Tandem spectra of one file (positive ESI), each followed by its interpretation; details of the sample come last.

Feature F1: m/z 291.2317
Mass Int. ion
55.055 98 C4H7+
67.055 290 C5H7+
69.070 142 C5H9+
79.054 429 C6H7+
81.070 515 C6H9+
83.086 105 C6H11+
91.054 104 C7H7+
93.070 845 C7H9+
95.085 377 C7H11+
97.101 73 C7H13+
105.070 107 C8H9+
107.085 688 C8H11+
109.101 217 C8H13+
119.085 169 C9H11+
121.101 717 C9H13+
131.086 76 C10H11+
133.101 181 C10H13+
135.117 999 C10H15+
145.101 76 C11H13+
147.117 168 C11H15+
149.132 704 C11H17+
159.117 92 C12H15+
161.133 157 C12H17+
163.148 170 C12H19+
175.148 83 C13H19+
241.194 89 C18H25+ (CH6O2 lost)
259.206 146 C18H27O+ (CH4O lost)
291.232 922 C19H31O2+ precursor
-> The ion is C19H31O2+. tR 6.9 min.

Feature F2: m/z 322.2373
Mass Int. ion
55.055 368 C4H7+
67.055 380 C5H7+
69.070 773 C5H9+
79.054 809 C6H7+
80.050 133 C5H6N+
81.070 994 C6H9+
83.086 350 C6H11+
91.054 519 C7H7+
93.070 574 C7H9+
95.086 342 C7H11+
97.101 522 C7H13+
105.070 425 C8H9+
106.065 143 C7H8N+
107.086 267 C8H11+
108.081 490 C7H10N+
109.101 159 C8H13+
117.070 126 C9H9+
119.086 223 C9H11+
121.101 189 C9H13+
125.096 380 C8H13O+
131.085 176 C10H11+
134.096 137 C9H12N+
147.117 255 C11H15+
148.112 256 C10H14N+
176.143 246 C12H18N+
204.138 215 C13H18NO+
222.148 185 C13H20NO2+
304.226 999 C19H30NO2+ (H2O lost)
-> The ion is C19H32NO3+. tR 6.9 min.

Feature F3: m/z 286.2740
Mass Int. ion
57.070 73 C4H9+
62.060 999 C2H8NO+
67.055 10 C5H7+
69.070 22 C5H9+
71.086 70 C5H11+
81.070 26 C6H9+
83.086 11 C6H11+
85.101 35 C6H13+
95.086 45 C7H11+
109.101 24 C8H13+
268.264 42 C17H34NO+ (H2O lost)
269.247 130 C17H33O2+ (NH3 lost)
286.274 131 C17H36NO2+ precursor
-> Pentadecanoyl Ethanolamide, C17H35NO2, [M+H]+, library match (level 2). SMILES CCCCCCCCCCCCCCC(=O)NCCO Branching and double-bond position are not determined by this spectrum. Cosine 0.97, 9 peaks. tR 6.9 min.

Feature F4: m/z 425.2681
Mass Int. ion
67.055 48 C5H7+
81.070 139 C6H9+
93.070 85 C7H9+
95.049 57 C6H7O+
95.086 221 C7H11+
105.070 64 C8H9+
107.085 135 C8H11+
109.101 166 C8H13+
119.086 86 C9H11+
121.101 141 C9H13+
123.117 66 C9H15+
133.101 81 C10H13+
135.117 99 C10H15+
137.060 128 C8H9O2+
145.101 56 C11H13+
147.117 92 C11H15+
149.133 78 C11H17+
153.055 999 C8H9O3+
159.117 60 C12H15+
161.132 90 C12H17+
163.148 50 C12H19+
167.070 80 C9H11O3+
173.132 51 C13H17+
175.148 60 C13H19+
189.164 70 C14H21+
193.086 139 C11H13O3+
273.221 83 C19H29O+
425.269 166 C27H37O4+ precursor
-> The ion is C27H37O4+. Class: Prenol lipids. tR 6.9 min.

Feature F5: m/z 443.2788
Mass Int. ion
67.054 18
81.070 71 C6H9+
93.070 49 C7H9+
95.085 112 C7H11+
105.070 34
107.085 44 C8H11+
109.101 64 C8H13+
119.085 44 C9H11+
121.101 59 C9H13+
123.117 61 C9H15+
133.101 43 C10H13+
135.117 42 C10H15+
137.060 18
147.117 39
149.132 30
153.055 999 C8H9O3+
159.117 24
161.132 138 C12H17+
167.070 40
175.076 15
175.148 22
179.070 15
189.164 39
191.070 17
193.086 72 C11H13O3+
217.158 16
397.274 21
425.268 37
-> The ion is C27H39O5+. Class: Prenol lipids. tR 6.9 min.

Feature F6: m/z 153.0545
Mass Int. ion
53.039 8
67.018 77 C4H3O+ (C4H6O2 lost)
69.034 18 C4H5O+ (C4H4O2 lost)
70.942 6
77.038 7
79.054 178 C6H7+ (C2H2O3 lost)
83.013 5
85.028 19 C4H5O2+ (C4H4O lost)
95.049 33 C6H7O+ (C2H2O2 lost)
97.065 50 C6H9O+ (C2O2 lost)
105.045 6
107.049 85 C7H7O+ (CH2O2 lost)
111.968 14
125.060 188 C7H9O2+ (CO lost)
135.044 197 C8H7O2+ (H2O lost)
153.055 999 C8H9O3+ precursor
-> The ion is C8H9O3+. May be an in-source fragment of F4. tR 7.0 min.

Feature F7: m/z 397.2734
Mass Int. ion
81.070 82 C6H9+
95.085 107 C7H11+
97.101 56 C7H13+
107.085 63 C8H11+
109.101 88 C8H13+
119.086 85 C9H11+
121.101 76 C9H13+
123.117 56 C9H15+
133.101 60 C10H13+
135.117 50 C10H15+
147.117 64 C11H15+
149.132 53 C11H17+
153.055 999 C8H9O3+
161.132 110 C12H17+
163.148 76 C12H19+
167.070 121 C9H11O3+
175.148 91 C13H19+
189.164 93 C14H21+
191.070 63 C11H11O3+
193.085 81 C11H13O3+
203.179 56 C15H23+
219.101 33
231.211 108 C17H27+
287.164 91 C18H23O3+
301.178 52
315.195 69 C20H27O3+ (C6H10 lost)
327.195 42 C21H27O3+ (C5H10 lost)
397.273 230 C26H37O3+ precursor
-> The ion is C26H37O3+. tR 7.0 min.
Possible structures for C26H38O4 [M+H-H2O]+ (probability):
- sartorypyrone D, C=C1CCC(O)C(C)(C)C1CCC(C)=CCCC(C)=CCc1c(O)cc(C)oc1=O (21%)
- sartorypyrone F, C=C1CCC2C(C)(C)C(O)CCC2(C)C1CCC(C)=CCc1c(O)cc(C)oc1=O (5%)
- CC(=CCCC(C)=CCc1c(O)cc(C)oc1=O)CCC=C(C)CCC1OC1(C)C (3%)
- something else (71%)

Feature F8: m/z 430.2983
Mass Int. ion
56.050 334 C3H6N+
59.017 33
74.024 399 C2H4NO2+
75.026 231 C3H7S+
90.977 43
102.055 71 C4H8NO2+
115.872 44
149.027 166 C5H9O3S+
158.964 70
166.053 999 C5H12NO3S+
219.096 42
233.235 50
320.295 71 C21H38NO+
366.300 718 C22H40NO3+ (CH4OS lost)
386.189 49
-> Ion C23H44NO4S+, likely [M+H]+ of C23H43NO4S; structure open. Class: Carboxylic acids and derivatives. tR 7.0 min.

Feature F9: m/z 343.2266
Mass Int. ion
81.070 139 C6H9+
93.070 127 C7H9+
95.086 248 C7H11+
105.070 129 C8H9+
109.065 130 C7H9O+
109.101 120 C8H13+
119.086 161 C9H11+
131.085 150 C10H11+
143.085 153 C11H11+
145.101 228 C11H13+
147.116 160 C11H15+
157.101 137 C12H13+
159.117 208 C12H15+
169.102 147 C13H13+
171.117 140 C13H15+
173.133 159 C13H17+
181.049 122
183.116 133 C14H15+
185.133 128 C14H17+
199.148 119 C15H19+
209.133 125 C16H17+
219.102 887 C13H15O3+
239.180 119 C18H23+
255.211 191 C19H27+ (C3H4O3 lost)
265.195 290 C20H25+ (C2H6O3 lost)
283.205 809 C20H27O+ (C2H4O2 lost)
287.165 354 C18H23O3+ (C4H8 lost)
343.226 999 C22H31O3+ precursor
-> The ion is C22H31O3+. tR 7.1 min.

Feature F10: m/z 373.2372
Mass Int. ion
175.039 46 C10H7O3+
181.049 20
193.049 986 C10H9O4+
211.060 11
249.112 999 C14H17O4+
317.175 874 C19H25O4+ (C4H8 lost)
373.237 117 C23H33O4+ precursor
-> The ion is C23H33O4+. tR 7.1 min.

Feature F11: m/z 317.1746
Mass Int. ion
69.070 14
175.039 121 C10H7O3+
193.049 999 C10H9O4+
211.060 17
317.175 405 C19H25O4+ precursor
-> The ion is C19H25O4+. tR 7.1 min.

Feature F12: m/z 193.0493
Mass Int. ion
53.039 16
67.018 11
79.054 113 C6H7+
91.054 108 C7H7+
93.033 68 C6H5O+
95.049 15
103.054 11
107.049 104 C7H7O+ (C3H2O3 lost)
119.049 110 C8H7O+ (C2H2O3 lost)
121.028 47 C7H5O2+ (C3H4O2 lost)
137.060 12
147.044 113 C9H7O2+ (CH2O2 lost)
165.055 37
175.039 999 C10H7O3+ (H2O lost)
193.049 558 C10H9O4+ precursor
-> The ion is C10H9O4+. Possibly an in-source product of F10. tR 7.2 min.

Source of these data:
Source given for the study: environmental samples
Instrument: Q Exactive
Method: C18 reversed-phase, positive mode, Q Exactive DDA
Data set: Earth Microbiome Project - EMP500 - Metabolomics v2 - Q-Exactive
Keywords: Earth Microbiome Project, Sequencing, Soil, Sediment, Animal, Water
